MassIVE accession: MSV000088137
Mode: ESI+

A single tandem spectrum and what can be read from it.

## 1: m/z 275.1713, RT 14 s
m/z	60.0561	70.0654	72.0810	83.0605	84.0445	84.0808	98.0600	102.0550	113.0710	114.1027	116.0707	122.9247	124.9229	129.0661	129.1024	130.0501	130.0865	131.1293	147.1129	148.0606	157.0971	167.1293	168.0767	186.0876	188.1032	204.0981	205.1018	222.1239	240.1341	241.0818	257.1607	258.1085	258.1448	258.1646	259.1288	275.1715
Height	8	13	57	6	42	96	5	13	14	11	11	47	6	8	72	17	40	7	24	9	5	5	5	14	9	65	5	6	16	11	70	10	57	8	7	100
assignment	-	C4H8N+	C4H10N+	C4H7N2+	C4H6NO+	C5H10N+	C5H8NO+	C4H8NO2+	C5H9N2O+	C5H12N3+	C5H10NO2+	-	-	C5H9N2O2+	C6H13N2O+	C5H8NO3+	C6H12NO2+	C5H15N4+	C6H15N2O2+	C5H10NO4+	C7H13N2O2+	C8H15N4+	-	C7H12N3O3+ (C4H11NO lost)	C7H14N3O3+ (C4H9NO lost)	C7H14N3O4+ (C4H9N lost)	-	C11H16N3O2+ (2 H2O + NH3 lost)	C11H18N3O3+ (H2O + NH3 lost)	-	C11H21N4O3+ (H2O lost)	-	C11H20N3O4+ (NH3 lost)	-	-	precursor

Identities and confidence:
1 (275.1713): Ion C11H23N4O4+, likely [M+H]+ of C11H22N4O4; structure open. Confidence 0.93.
Possible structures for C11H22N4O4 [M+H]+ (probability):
N=C(NCCCCN)NC(CCCC(=O)O)C(=O)O, p=24%
something else, p=76%
